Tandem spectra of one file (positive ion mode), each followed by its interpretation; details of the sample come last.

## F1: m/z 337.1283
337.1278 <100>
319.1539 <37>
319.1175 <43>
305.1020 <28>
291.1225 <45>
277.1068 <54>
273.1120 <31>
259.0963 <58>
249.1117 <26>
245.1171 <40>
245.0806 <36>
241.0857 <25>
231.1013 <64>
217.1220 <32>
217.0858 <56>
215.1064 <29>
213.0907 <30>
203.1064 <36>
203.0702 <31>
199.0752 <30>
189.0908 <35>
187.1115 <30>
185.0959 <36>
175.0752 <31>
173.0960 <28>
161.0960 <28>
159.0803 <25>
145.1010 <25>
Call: Ion formula C17H21O7+; adduct and structure open. Confidence 0.99. Eluted at 5.0 min.
Fragment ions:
145.1010 C11H13+ (C6H8O7 lost)
159.0803 C11H11O+ (C6H10O6 lost)
161.0960 C11H13O+ (C6H8O6 lost)
173.0960 C12H13O+ (C5H8O6 lost)
175.0752 C11H11O2+ (C6H10O5 lost)
185.0959 C13H13O+ (C4H8O6 lost)
187.1115 C13H15O+ (C4H6O6 lost)
189.0908 C12H13O2+ (C5H8O5 lost)
199.0752 C13H11O2+ (C4H10O5 lost)
203.0702 C12H11O3+ (C5H10O4 lost)
203.1064 C13H15O2+ (C4H6O5 lost)
213.0907 C14H13O2+ (C3H8O5 lost)
215.1064 C14H15O2+ (C3H6O5 lost)
217.0858 C13H13O3+ (C4H8O4 lost)
217.1220 C14H17O2+ (C3H4O5 lost)
231.1013 C14H15O3+ (C3H6O4 lost)
241.0857 C15H13O3+ (C2H8O4 lost)
245.0806 C14H13O4+ (C3H8O3 lost)
245.1171 C15H17O3+ (C2H4O4 lost)
249.1117 C14H17O4+ (C3H4O3 lost)
259.0963 C15H15O4+ (C2H6O3 lost)
273.1120 C16H17O4+ (CH2O2 + H2O lost)
277.1068 C15H17O5+ (C2H4O2 lost)
291.1225 C16H19O5+ (CH2O2 lost)
305.1020 C16H17O6+ (CH4O lost)
319.1175 C17H19O6+ (H2O lost)
337.1278 precursor

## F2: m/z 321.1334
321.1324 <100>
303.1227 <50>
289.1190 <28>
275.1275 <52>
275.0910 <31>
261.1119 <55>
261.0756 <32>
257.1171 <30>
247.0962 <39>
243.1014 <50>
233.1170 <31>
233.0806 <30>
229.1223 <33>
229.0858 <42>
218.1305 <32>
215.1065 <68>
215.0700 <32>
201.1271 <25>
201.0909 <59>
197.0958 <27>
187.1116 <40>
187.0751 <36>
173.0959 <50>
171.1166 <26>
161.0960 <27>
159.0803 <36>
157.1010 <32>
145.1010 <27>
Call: Ion formula C17H21O6+; adduct and structure open. Confidence 1.00. Eluted at 5.0 min.
Fragment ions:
145.1010 C11H13+ (C6H8O6 lost)
157.1010 C12H13+ (C5H8O6 lost)
159.0803 C11H11O+ (C6H10O5 lost)
161.0960 C11H13O+ (C6H8O5 lost)
171.1166 C13H15+ (C4H6O6 lost)
173.0959 C12H13O+ (C5H8O5 lost)
187.0751 C12H11O2+ (C5H10O4 lost)
187.1116 C13H15O+ (C4H6O5 lost)
197.0958 C14H13O+ (C3H8O5 lost)
201.0909 C13H13O2+ (C4H8O4 lost)
201.1271 C14H17O+ (C3H4O5 lost)
215.0700 C13H11O3+ (C4H10O3 lost)
215.1065 C14H15O2+ (C3H6O4 lost)
218.1305 C14H18O2+•
229.0858 C14H13O3+ (C3H8O3 lost)
229.1223 C15H17O2+ (C2H4O4 lost)
233.0806 C13H13O4+ (C4H8O2 lost)
233.1170 C14H17O3+ (C3H4O3 lost)
243.1014 C15H15O3+ (C2H6O3 lost)
247.0962 C14H15O4+ (C3H6O2 lost)
257.1171 C16H17O3+ (CH2O2 + H2O lost)
261.0756 C14H13O5+ (C3H8O lost)
261.1119 C15H17O4+ (C2H4O2 lost)
275.0910 C15H15O5+ (C2H6O lost)
275.1275 C16H19O4+ (CH2O2 lost)
303.1227 C17H19O5+ (H2O lost)
321.1324 precursor

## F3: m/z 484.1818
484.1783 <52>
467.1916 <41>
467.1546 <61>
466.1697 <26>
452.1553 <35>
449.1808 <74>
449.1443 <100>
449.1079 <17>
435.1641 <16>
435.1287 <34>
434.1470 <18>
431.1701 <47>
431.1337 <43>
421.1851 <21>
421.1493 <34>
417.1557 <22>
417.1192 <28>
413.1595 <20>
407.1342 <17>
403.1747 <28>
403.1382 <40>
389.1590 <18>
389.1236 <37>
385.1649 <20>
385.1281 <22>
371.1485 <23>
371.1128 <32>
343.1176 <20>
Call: Ion formula C22H30NO11+; adduct and structure open. Confidence 0.97. Eluted at 5.0 min.
Fragment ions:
343.1176 C19H19O6+ (C3H11NO5 lost)
371.1128 C20H19O7+ (C2H11NO4 lost)
371.1485 C21H23O6+ (CH7NO5 lost)
385.1281 C21H21O7+ (CH9NO4 lost)
389.1590 C21H25O7+ (CH5NO4 lost)
403.1382 C21H23O8+ (CH7NO3 lost)
407.1342 C20H23O9+ (C2H7NO2 lost)
421.1493 C21H25O9+ (CH5NO2 lost)
431.1337 C22H23O9+ (2 H2O + NH3 lost)
435.1287 C21H23O10+ (CH7NO lost)
449.1443 C22H25O10+ (H2O + NH3 lost)
452.1553 C21H26NO10+ (CH4O lost)
466.1697 C22H28NO10+ (H2O lost)
467.1546 C22H27O11+ (NH3 lost)
484.1783 precursor

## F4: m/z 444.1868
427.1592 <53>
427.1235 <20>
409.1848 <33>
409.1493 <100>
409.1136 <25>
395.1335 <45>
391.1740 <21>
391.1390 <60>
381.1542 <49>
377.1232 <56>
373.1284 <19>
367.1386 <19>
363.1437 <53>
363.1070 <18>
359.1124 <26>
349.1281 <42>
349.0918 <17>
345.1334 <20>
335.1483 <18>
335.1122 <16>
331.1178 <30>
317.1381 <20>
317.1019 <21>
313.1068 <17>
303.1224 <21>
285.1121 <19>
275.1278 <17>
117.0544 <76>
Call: Ion C20H30NO10+, likely [M+NH4]+ of C20H26O10; structure open. Confidence 0.96. Eluted at 5.0 min.
Fragment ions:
117.0544 C5H9O3+
275.1278 C16H19O4+ (C4H11NO6 lost)
285.1121 C17H17O4+ (C3H13NO6 lost)
303.1224 C17H19O5+ (C3H11NO5 lost)
313.1068 C18H17O5+ (C2H13NO5 lost)
317.1019 C17H17O6+ (C3H13NO4 lost)
317.1381 C18H21O5+ (C2H9NO5 lost)
331.1178 C18H19O6+ (C2H11NO4 lost)
335.1122 C17H19O7+ (C3H11NO3 lost)
335.1483 C18H23O6+ (C2H7NO4 lost)
345.1334 C19H21O6+ (CH9NO4 lost)
349.0918 C17H17O8+ (C3H13NO2 lost)
349.1281 C18H21O7+ (C2H9NO3 lost)
359.1124 C19H19O7+ (CH11NO3 lost)
363.1070 C18H19O8+ (C2H11NO2 lost)
363.1437 C19H23O7+ (CH7NO3 lost)
367.1386 C18H23O8+ (C2H7NO2 lost)
373.1284 C20H21O7+ (H9NO3 lost)
377.1232 C19H21O8+ (CH9NO2 lost)
381.1542 C19H25O8+ (CH5NO2 lost)
391.1390 C20H23O8+ (2 H2O + NH3 lost)
395.1335 C19H23O9+ (CH7NO lost)
409.1493 C20H25O9+ (H2O + NH3 lost)
427.1592 C20H27O10+ (NH3 lost)

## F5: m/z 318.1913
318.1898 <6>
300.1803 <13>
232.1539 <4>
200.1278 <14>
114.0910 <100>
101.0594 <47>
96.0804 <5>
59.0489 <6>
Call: Ion C15H28NO6+, likely [M+H]+ of C15H27NO6; structure open. Confidence 0.99. Eluted at 5.0 min.
Fragment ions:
59.0489 C3H7O+
96.0804 C6H10N+
101.0594 C5H9O2+
114.0910 C6H12NO+
200.1278 C10H18NO3+ (C5H10O3 lost)
232.1539 C11H22NO4+ (C4H6O2 lost)
300.1803 C15H26NO5+ (H2O lost)
318.1898 precursor

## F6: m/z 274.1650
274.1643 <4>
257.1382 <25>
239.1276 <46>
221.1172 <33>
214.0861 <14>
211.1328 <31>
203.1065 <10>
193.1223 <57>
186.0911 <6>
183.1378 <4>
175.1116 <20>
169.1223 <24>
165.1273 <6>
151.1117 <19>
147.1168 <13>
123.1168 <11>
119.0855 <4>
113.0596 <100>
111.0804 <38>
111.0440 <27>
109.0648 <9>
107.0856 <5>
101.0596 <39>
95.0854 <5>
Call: Ion formula C13H24NO5+; adduct and structure open. Confidence 1.00. Eluted at 5.0 min.
Fragment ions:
95.0854 C7H11+ (C6H13NO5 lost)
101.0596 C5H9O2+ (C8H15NO3 lost)
107.0856 C8H11+ (C5H13NO5 lost)
109.0648 C7H9O+ (C6H15NO4 lost)
111.0440 C6H7O2+ (C7H17NO3 lost)
111.0804 C7H11O+ (C6H13NO4 lost)
113.0596 C6H9O2+ (C7H15NO3 lost)
119.0855 C9H11+ (C4H13NO5 lost)
123.1168 C9H15+ (C4H9NO5 lost)
147.1168 C11H15+ (C2H9NO5 lost)
151.1117 C10H15O+ (C3H9NO4 lost)
165.1273 C11H17O+ (C2H7NO4 lost)
169.1223 C10H17O2+ (C3H7NO3 lost)
175.1116 C12H15O+ (CH9NO4 lost)
183.1378 C11H19O2+ (C2H5NO3 lost)
186.0911 C12H12NO+ (CH12O4 lost)
193.1223 C12H17O2+ (CH7NO3 lost)
203.1065 C13H15O2+ (H9NO3 lost)
211.1328 C12H19O3+ (CH5NO2 lost)
221.1172 C13H17O3+ (2 H2O + NH3 lost)
239.1276 C13H19O4+ (H2O + NH3 lost)
257.1382 C13H21O5+ (NH3 lost)
274.1643 precursor

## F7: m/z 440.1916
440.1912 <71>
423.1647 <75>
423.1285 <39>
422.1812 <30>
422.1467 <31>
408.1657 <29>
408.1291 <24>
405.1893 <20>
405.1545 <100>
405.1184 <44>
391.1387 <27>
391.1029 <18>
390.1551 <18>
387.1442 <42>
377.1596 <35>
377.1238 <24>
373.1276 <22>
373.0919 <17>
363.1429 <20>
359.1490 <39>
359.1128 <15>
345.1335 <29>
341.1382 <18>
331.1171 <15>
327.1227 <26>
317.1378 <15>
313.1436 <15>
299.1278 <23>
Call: Ion formula C21H30NO9+; adduct and structure open. Confidence 0.97. Eluted at 5.1 min.
Fragment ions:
299.1278 C18H19O4+ (C3H11NO5 lost)
313.1436 C19H21O4+ (C2H9NO5 lost)
317.1378 C18H21O5+ (C3H9NO4 lost)
327.1227 C19H19O5+ (C2H11NO4 lost)
331.1171 C18H19O6+ (C3H11NO3 lost)
341.1382 C20H21O5+ (CH9NO4 lost)
345.1335 C19H21O6+ (C2H9NO3 lost)
359.1128 C19H19O7+ (C2H11NO2 lost)
359.1490 C20H23O6+ (CH7NO3 lost)
363.1429 C19H23O7+ (C2H7NO2 lost)
373.1276 C20H21O7+ (CH9NO2 lost)
377.1596 C20H25O7+ (CH5NO2 lost)
387.1442 C21H23O7+ (2 H2O + NH3 lost)
390.1551 C20H24NO7+ (CH6O2 lost)
391.1387 C20H23O8+ (CH7NO lost)
405.1545 C21H25O8+ (H2O + NH3 lost)
408.1657 C20H26NO8+ (CH4O lost)
422.1812 C21H28NO8+ (H2O lost)
423.1647 C21H27O9+ (NH3 lost)
440.1912 precursor

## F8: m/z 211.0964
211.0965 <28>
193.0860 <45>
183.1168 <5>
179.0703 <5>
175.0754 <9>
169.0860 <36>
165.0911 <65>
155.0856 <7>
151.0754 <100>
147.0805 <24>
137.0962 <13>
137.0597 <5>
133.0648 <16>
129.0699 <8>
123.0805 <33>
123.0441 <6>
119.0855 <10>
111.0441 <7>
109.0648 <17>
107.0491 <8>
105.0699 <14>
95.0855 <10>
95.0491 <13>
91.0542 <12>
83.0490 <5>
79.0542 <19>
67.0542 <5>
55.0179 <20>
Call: Ion formula C11H15O4+; adduct and structure open. Confidence 1.00. Eluted at 5.1 min.
Fragment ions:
55.0179 C3H3O+ (C8H12O3 lost)
67.0542 C5H7+ (C6H8O4 lost)
79.0542 C6H7+ (C5H8O4 lost)
83.0490 C5H7O+ (C6H8O3 lost)
91.0542 C7H7+ (C4H8O4 lost)
95.0491 C6H7O+ (C5H8O3 lost)
95.0855 C7H11+ (C4H4O4 lost)
105.0699 C8H9+ (C3H6O4 lost)
107.0491 C7H7O+ (C4H8O3 lost)
109.0648 C7H9O+ (C4H6O3 lost)
111.0441 C6H7O2+ (C5H8O2 lost)
119.0855 C9H11+ (C2H4O4 lost)
123.0441 C7H7O2+ (C4H8O2 lost)
123.0805 C8H11O+ (C3H4O3 lost)
129.0699 C10H9+ (CH6O4 lost)
133.0648 C9H9O+ (C2H6O3 lost)
137.0597 C8H9O2+ (C3H6O2 lost)
137.0962 C9H13O+ (C2H2O3 lost)
147.0805 C10H11O+ (CH2O2 + H2O lost)
151.0754 C9H11O2+ (C2H4O2 lost)
165.0911 C10H13O2+ (CH2O2 lost)
169.0860 C9H13O3+ (C2H2O lost)
175.0754 C11H11O2+ (2 H2O lost)
179.0703 C10H11O3+ (CH4O lost)
193.0860 C11H13O3+ (H2O lost)
211.0965 precursor

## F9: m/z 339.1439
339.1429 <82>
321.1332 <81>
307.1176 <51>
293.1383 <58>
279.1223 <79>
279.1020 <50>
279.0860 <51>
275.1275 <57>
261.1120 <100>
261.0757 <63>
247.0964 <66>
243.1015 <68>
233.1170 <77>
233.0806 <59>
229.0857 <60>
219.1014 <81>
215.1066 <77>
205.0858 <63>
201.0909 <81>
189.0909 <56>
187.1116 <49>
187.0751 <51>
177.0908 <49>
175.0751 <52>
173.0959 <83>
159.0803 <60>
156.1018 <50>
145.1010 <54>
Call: Ion C17H23O7+, likely [M+H]+ of C17H22O7; structure open. Confidence 0.93. Eluted at 5.1 min.
Fragment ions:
145.1010 C11H13+ (C6H10O7 lost)
159.0803 C11H11O+ (C6H12O6 lost)
173.0959 C12H13O+ (C5H10O6 lost)
175.0751 C11H11O2+ (C6H12O5 lost)
177.0908 C11H13O2+ (C6H10O5 lost)
187.0751 C12H11O2+ (C5H12O5 lost)
187.1116 C13H15O+ (C4H8O6 lost)
189.0909 C12H13O2+ (C5H10O5 lost)
201.0909 C13H13O2+ (C4H10O5 lost)
205.0858 C12H13O3+ (C5H10O4 lost)
215.1066 C14H15O2+ (C3H8O5 lost)
219.1014 C13H15O3+ (C4H8O4 lost)
229.0857 C14H13O3+ (C3H10O4 lost)
233.0806 C13H13O4+ (C4H10O3 lost)
233.1170 C14H17O3+ (C3H6O4 lost)
243.1015 C15H15O3+ (C2H8O4 lost)
247.0964 C14H15O4+ (C3H8O3 lost)
261.0757 C14H13O5+ (C3H10O2 lost)
261.1120 C15H17O4+ (C2H6O3 lost)
275.1275 C16H19O4+ (CH2O2 + H2O lost)
279.0860 C14H15O6+ (C3H8O lost)
279.1223 C15H19O5+ (C2H4O2 lost)
293.1383 C16H21O5+ (CH2O2 lost)
307.1176 C16H19O6+ (CH4O lost)
321.1332 C17H21O6+ (H2O lost)
339.1429 precursor

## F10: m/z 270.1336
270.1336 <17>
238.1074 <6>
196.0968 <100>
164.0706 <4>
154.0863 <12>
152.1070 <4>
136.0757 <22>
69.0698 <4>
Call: Ion formula C13H20NO5+; adduct and structure open. Confidence 1.00. Eluted at 5.1 min.
Fragment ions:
69.0698 C5H9+
136.0757 C8H10NO+ (C5H10O4 lost)
152.1070 C9H14NO+ (C4H6O4 lost)
154.0863 C8H12NO2+ (C5H8O3 lost)
164.0706 C9H10NO2+ (C4H10O3 lost)
196.0968 C10H14NO3+ (C3H6O2 lost)
238.1074 C12H16NO4+ (CH4O lost)
270.1336 precursor

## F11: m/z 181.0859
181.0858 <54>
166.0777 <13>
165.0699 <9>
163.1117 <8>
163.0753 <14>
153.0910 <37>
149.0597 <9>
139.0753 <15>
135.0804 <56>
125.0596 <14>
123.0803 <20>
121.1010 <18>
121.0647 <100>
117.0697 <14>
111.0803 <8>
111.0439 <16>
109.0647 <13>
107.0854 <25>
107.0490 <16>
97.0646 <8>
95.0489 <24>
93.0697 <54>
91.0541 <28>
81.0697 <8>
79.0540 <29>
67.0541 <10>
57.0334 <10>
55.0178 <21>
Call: Ion formula C10H13O3+; adduct and structure open. Confidence 1.00. Eluted at 5.1 min.
Fragment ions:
55.0178 C3H3O+ (C7H10O2 lost)
57.0334 C3H5O+ (C7H8O2 lost)
67.0541 C5H7+ (C5H6O3 lost)
79.0540 C6H7+ (C4H6O3 lost)
81.0697 C6H9+ (C4H4O3 lost)
91.0541 C7H7+ (C3H6O3 lost)
93.0697 C7H9+ (C3H4O3 lost)
95.0489 C6H7O+ (C4H6O2 lost)
97.0646 C6H9O+ (C4H4O2 lost)
107.0490 C7H7O+ (C3H6O2 lost)
107.0854 C8H11+ (C2H2O3 lost)
109.0647 C7H9O+ (C3H4O2 lost)
111.0439 C6H7O2+ (C4H6O lost)
111.0803 C7H11O+ (C3H2O2 lost)
117.0697 C9H9+ (CH2O2 + H2O lost)
121.0647 C8H9O+ (C2H4O2 lost)
123.0803 C8H11O+ (C2H2O2 lost)
125.0596 C7H9O2+ (C3H4O lost)
135.0804 C9H11O+ (CH2O2 lost)
139.0753 C8H11O2+ (C2H2O lost)
149.0597 C9H9O2+ (CH4O lost)
153.0910 C9H13O2+ (CO lost)
163.0753 C10H11O2+ (H2O lost)
181.0858 precursor

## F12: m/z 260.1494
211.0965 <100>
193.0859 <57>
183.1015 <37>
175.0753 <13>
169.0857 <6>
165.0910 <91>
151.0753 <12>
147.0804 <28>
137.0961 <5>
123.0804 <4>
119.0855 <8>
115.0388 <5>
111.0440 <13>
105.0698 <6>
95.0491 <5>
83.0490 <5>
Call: Ion formula C12H22NO5+; adduct and structure open. Confidence 1.00. Eluted at 5.1 min.
Fragment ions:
83.0490 C5H7O+ (C7H15NO4 lost)
95.0491 C6H7O+ (C6H15NO4 lost)
105.0698 C8H9+ (C4H13NO5 lost)
111.0440 C6H7O2+ (C6H15NO3 lost)
115.0388 C5H7O3+ (C7H15NO2 lost)
119.0855 C9H11+ (C3H11NO5 lost)
123.0804 C8H11O+ (C4H11NO4 lost)
137.0961 C9H13O+ (C3H9NO4 lost)
147.0804 C10H11O+ (C2H11NO4 lost)
151.0753 C9H11O2+ (C3H11NO3 lost)
165.0910 C10H13O2+ (C2H9NO3 lost)
169.0857 C9H13O3+ (C3H9NO2 lost)
175.0753 C11H11O2+ (CH11NO3 lost)
183.1015 C10H15O3+ (C2H7NO2 lost)
193.0859 C11H13O3+ (CH9NO2 lost)
211.0965 C11H15O4+ (CH7NO lost)

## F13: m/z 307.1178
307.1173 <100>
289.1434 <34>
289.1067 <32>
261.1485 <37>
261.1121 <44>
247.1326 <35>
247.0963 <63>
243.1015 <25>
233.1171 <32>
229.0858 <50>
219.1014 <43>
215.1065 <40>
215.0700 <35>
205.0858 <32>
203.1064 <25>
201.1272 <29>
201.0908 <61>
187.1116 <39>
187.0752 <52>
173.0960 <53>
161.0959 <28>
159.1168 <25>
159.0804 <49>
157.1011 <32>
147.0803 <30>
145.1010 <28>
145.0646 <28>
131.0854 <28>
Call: Ion formula C16H19O6+; adduct and structure open. Confidence 0.99. Eluted at 5.2 min.
Fragment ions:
131.0854 C10H11+ (C6H8O6 lost)
145.0646 C10H9O+ (C6H10O5 lost)
145.1010 C11H13+ (C5H6O6 lost)
147.0803 C10H11O+ (C6H8O5 lost)
157.1011 C12H13+ (C4H6O6 lost)
159.0804 C11H11O+ (C5H8O5 lost)
159.1168 C12H15+ (C4H4O6 lost)
161.0959 C11H13O+ (C5H6O5 lost)
173.0960 C12H13O+ (C4H6O5 lost)
187.0752 C12H11O2+ (C4H8O4 lost)
187.1116 C13H15O+ (C3H4O5 lost)
201.0908 C13H13O2+ (C3H6O4 lost)
201.1272 C14H17O+ (C2H2O5 lost)
203.1064 C13H15O2+ (C3H4O4 lost)
205.0858 C12H13O3+ (C4H6O3 lost)
215.0700 C13H11O3+ (C3H8O3 lost)
215.1065 C14H15O2+ (C2H4O4 lost)
219.1014 C13H15O3+ (C3H4O3 lost)
229.0858 C14H13O3+ (C2H6O3 lost)
233.1171 C14H17O3+ (C2H2O3 lost)
243.1015 C15H15O3+ (CH2O2 + H2O lost)
247.0963 C14H15O4+ (C2H4O2 lost)
261.1121 C15H17O4+ (CH2O2 lost)
289.1067 C16H17O5+ (H2O lost)
307.1173 precursor

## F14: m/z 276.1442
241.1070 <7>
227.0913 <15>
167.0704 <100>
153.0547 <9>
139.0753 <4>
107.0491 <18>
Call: Ion C12H22NO6+, likely [M+NH4]+ of C12H18O6; structure open. Confidence 0.99. Eluted at 5.2 min.
Fragment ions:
107.0491 C7H7O+ (C5H15NO5 lost)
139.0753 C8H11O2+ (C4H11NO4 lost)
167.0704 C9H11O3+ (C3H11NO3 lost)
227.0913 C11H15O5+ (CH7NO lost)
241.1070 C12H17O5+ (H2O + NH3 lost)

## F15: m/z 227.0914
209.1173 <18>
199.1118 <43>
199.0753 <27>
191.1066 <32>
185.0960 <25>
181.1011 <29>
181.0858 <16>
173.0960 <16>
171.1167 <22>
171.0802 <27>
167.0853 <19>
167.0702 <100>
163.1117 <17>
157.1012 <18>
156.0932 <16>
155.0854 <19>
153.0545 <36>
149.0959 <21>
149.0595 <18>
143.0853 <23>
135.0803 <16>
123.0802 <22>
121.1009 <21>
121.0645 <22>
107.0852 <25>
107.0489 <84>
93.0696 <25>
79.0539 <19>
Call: Ion formula C11H15O5+; adduct and structure open. Confidence 0.98. Eluted at 5.2 min.
Structure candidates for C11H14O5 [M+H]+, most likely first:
Chlamydosporol, COc1cc(=O)oc2c1COC(C)(O)C2C: 9%
COC(=O)C1(C)C2CCC3(COC(=O)C31)O2: 8%
Papyracillic acid A, C=C1C(C)C(C)(O)OC12OC(=O)C=C2OC: 4%
none of these: 79%
Fragment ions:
79.0539 C6H7+ (C5H8O5 lost)
93.0696 C7H9+ (C4H6O5 lost)
107.0489 C7H7O+ (C4H8O4 lost)
107.0852 C8H11+ (C3H4O5 lost)
121.0645 C8H9O+ (C3H6O4 lost)
121.1009 C9H13+ (C2H2O5 lost)
123.0802 C8H11O+ (C3H4O4 lost)
135.0803 C9H11O+ (C2H4O4 lost)
149.0595 C9H9O2+ (C2H6O3 lost)
149.0959 C10H13O+ (CH2O4 lost)
153.0545 C8H9O3+ (C3H6O2 lost)
167.0702 C9H11O3+ (C2H4O2 lost)
181.0858 C10H13O3+ (CH2O2 lost)

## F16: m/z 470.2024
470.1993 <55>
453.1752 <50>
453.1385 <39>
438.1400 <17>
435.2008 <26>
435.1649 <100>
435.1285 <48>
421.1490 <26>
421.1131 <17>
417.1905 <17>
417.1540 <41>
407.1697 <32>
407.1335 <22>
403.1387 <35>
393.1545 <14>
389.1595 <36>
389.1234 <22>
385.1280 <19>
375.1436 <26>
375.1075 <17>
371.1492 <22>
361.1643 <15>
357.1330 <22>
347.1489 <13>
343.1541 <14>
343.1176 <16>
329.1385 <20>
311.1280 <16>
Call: Ion C22H32NO10+, likely [M+NH4]+ of C22H28O10; structure open. Confidence 0.99. Eluted at 5.2 min.
Fragment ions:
311.1280 C19H19O4+ (C3H13NO6 lost)
329.1385 C19H21O5+ (C3H11NO5 lost)
343.1176 C19H19O6+ (C3H13NO4 lost)
343.1541 C20H23O5+ (C2H9NO5 lost)
347.1489 C19H23O6+ (C3H9NO4 lost)
357.1330 C20H21O6+ (C2H11NO4 lost)
361.1643 C20H25O6+ (C2H7NO4 lost)
371.1492 C21H23O6+ (CH9NO4 lost)
375.1075 C19H19O8+ (C3H13NO2 lost)
375.1436 C20H23O7+ (C2H9NO3 lost)
385.1280 C21H21O7+ (CH11NO3 lost)
389.1234 C20H21O8+ (C2H11NO2 lost)
389.1595 C21H25O7+ (CH7NO3 lost)
393.1545 C20H25O8+ (C2H7NO2 lost)
403.1387 C21H23O8+ (CH9NO2 lost)
407.1335 C20H23O9+ (C2H9NO lost)
407.1697 C21H27O8+ (CH5NO2 lost)
417.1540 C22H25O8+ (2 H2O + NH3 lost)
421.1490 C21H25O9+ (CH7NO lost)
435.1649 C22H27O9+ (H2O + NH3 lost)
453.1752 C22H29O10+ (NH3 lost)
470.1993 precursor

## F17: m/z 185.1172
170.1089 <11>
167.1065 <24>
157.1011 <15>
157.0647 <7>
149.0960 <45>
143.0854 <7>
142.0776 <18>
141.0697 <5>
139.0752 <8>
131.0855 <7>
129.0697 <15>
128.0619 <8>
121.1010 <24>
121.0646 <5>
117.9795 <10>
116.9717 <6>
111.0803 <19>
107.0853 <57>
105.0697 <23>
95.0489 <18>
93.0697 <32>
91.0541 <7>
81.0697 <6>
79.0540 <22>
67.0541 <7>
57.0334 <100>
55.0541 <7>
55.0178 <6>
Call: Ion formula C10H17O3+; adduct and structure open. Confidence 0.99. Eluted at 5.2 min.
Fragment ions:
55.0178 C3H3O+ (C7H14O2 lost)
55.0541 C4H7+ (C6H10O3 lost)
57.0334 C3H5O+ (C7H12O2 lost)
67.0541 C5H7+ (C5H10O3 lost)
79.0540 C6H7+ (C4H10O3 lost)
81.0697 C6H9+ (C4H8O3 lost)
91.0541 C7H7+ (C3H10O3 lost)
93.0697 C7H9+ (C3H8O3 lost)
95.0489 C6H7O+ (C4H10O2 lost)
105.0697 C8H9+ (C2H8O3 lost)
107.0853 C8H11+ (C2H6O3 lost)
111.0803 C7H11O+ (C3H6O2 lost)
121.0646 C8H9O+ (C2H8O2 lost)
121.1010 C9H13+ (CH2O2 + H2O lost)
131.0855 C10H11+ (3 H2O lost)
139.0752 C8H11O2+ (C2H6O lost)
149.0960 C10H13O+ (2 H2O lost)
167.1065 C10H15O2+ (H2O lost)

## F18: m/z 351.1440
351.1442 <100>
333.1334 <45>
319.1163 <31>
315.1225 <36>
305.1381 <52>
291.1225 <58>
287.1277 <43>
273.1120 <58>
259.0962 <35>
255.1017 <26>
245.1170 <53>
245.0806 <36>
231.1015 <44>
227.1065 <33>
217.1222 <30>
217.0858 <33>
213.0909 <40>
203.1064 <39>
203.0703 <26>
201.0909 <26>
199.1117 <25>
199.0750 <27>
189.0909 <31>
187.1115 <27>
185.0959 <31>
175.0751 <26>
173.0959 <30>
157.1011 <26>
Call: Ion formula C18H23O7+; adduct and structure open. Confidence 1.00. Eluted at 5.2 min.
Fragment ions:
157.1011 C12H13+ (C6H10O7 lost)
173.0959 C12H13O+ (C6H10O6 lost)
175.0751 C11H11O2+ (C7H12O5 lost)
185.0959 C13H13O+ (C5H10O6 lost)
187.1115 C13H15O+ (C5H8O6 lost)
189.0909 C12H13O2+ (C6H10O5 lost)
199.0750 C13H11O2+ (C5H12O5 lost)
199.1117 C14H15O+ (C4H8O6 lost)
201.0909 C13H13O2+ (C5H10O5 lost)
203.0703 C12H11O3+ (C6H12O4 lost)
203.1064 C13H15O2+ (C5H8O5 lost)
213.0909 C14H13O2+ (C4H10O5 lost)
217.0858 C13H13O3+ (C5H10O4 lost)
217.1222 C14H17O2+ (C4H6O5 lost)
227.1065 C15H15O2+ (C3H8O5 lost)
231.1015 C14H15O3+ (C4H8O4 lost)
245.0806 C14H13O4+ (C4H10O3 lost)
245.1170 C15H17O3+ (C3H6O4 lost)
255.1017 C16H15O3+ (C2H8O4 lost)
259.0962 C15H15O4+ (C3H8O3 lost)
273.1120 C16H17O4+ (C2H6O3 lost)
287.1277 C17H19O4+ (CH2O2 + H2O lost)
291.1225 C16H19O5+ (C2H4O2 lost)
305.1381 C17H21O5+ (CH2O2 lost)
315.1225 C18H19O5+ (2 H2O lost)
319.1163 C17H19O6+ (CH4O lost)
333.1334 C18H21O6+ (H2O lost)
351.1442 precursor

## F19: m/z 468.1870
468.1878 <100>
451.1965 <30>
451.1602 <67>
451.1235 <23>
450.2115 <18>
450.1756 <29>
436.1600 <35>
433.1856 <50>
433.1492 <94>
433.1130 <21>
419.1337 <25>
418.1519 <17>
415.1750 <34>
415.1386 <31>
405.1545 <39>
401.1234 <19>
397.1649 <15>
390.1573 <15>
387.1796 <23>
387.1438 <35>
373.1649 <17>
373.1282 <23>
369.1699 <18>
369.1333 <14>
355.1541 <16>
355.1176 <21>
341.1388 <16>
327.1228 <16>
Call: Ion formula C22H30NO10+; adduct and structure open. Confidence 0.91. Eluted at 5.2 min.
Fragment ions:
327.1228 C19H19O5+ (C3H11NO5 lost)
341.1388 C20H21O5+ (C2H9NO5 lost)
355.1176 C20H19O6+ (C2H11NO4 lost)
355.1541 C21H23O5+ (CH7NO5 lost)
369.1333 C21H21O6+ (CH9NO4 lost)
373.1282 C20H21O7+ (C2H9NO3 lost)
373.1649 C21H25O6+ (CH5NO4 lost)
387.1438 C21H23O7+ (CH7NO3 lost)
401.1234 C21H21O8+ (CH9NO2 lost)
405.1545 C21H25O8+ (CH5NO2 lost)
415.1386 C22H23O8+ (2 H2O + NH3 lost)
419.1337 C21H23O9+ (CH7NO lost)
433.1492 C22H25O9+ (H2O + NH3 lost)
436.1600 C21H26NO9+ (CH4O lost)
450.1756 C22H28NO9+ (H2O lost)
451.1602 C22H27O10+ (NH3 lost)
468.1878 precursor

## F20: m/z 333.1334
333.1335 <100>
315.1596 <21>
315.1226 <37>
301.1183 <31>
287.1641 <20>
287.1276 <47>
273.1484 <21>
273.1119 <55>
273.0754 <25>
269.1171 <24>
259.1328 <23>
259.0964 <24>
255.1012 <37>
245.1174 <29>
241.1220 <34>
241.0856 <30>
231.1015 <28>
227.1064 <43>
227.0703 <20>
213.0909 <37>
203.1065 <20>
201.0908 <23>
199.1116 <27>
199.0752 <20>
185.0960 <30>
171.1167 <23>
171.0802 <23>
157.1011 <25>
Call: Ion formula C18H21O6+; adduct and structure open. Confidence 0.99. Eluted at 5.2 min.
Fragment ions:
157.1011 C12H13+ (C6H8O6 lost)
171.0802 C12H11O+ (C6H10O5 lost)
171.1167 C13H15+ (C5H6O6 lost)
185.0960 C13H13O+ (C5H8O5 lost)
199.0752 C13H11O2+ (C5H10O4 lost)
199.1116 C14H15O+ (C4H6O5 lost)
201.0908 C13H13O2+ (C5H8O4 lost)
203.1065 C13H15O2+ (C5H6O4 lost)
213.0909 C14H13O2+ (C4H8O4 lost)
227.0703 C14H11O3+ (C4H10O3 lost)
227.1064 C15H15O2+ (C3H6O4 lost)
231.1015 C14H15O3+ (C4H6O3 lost)
241.0856 C15H13O3+ (C3H8O3 lost)
241.1220 C16H17O2+ (C2H4O4 lost)
245.1174 C15H17O3+ (C3H4O3 lost)
255.1012 C16H15O3+ (C2H6O3 lost)
259.0964 C15H15O4+ (C3H6O2 lost)
259.1328 C16H19O3+ (C2H2O3 lost)
269.1171 C17H17O3+ (CH2O2 + H2O lost)
273.0754 C15H13O5+ (C3H8O lost)
273.1119 C16H17O4+ (C2H4O2 lost)
287.1276 C17H19O4+ (CH2O2 lost)
315.1226 C18H19O5+ (H2O lost)
333.1335 precursor

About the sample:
Acquired on: Orbitrap Fusion Lumos
Method: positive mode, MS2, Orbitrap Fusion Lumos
Material: marine dissolved organic matter
Data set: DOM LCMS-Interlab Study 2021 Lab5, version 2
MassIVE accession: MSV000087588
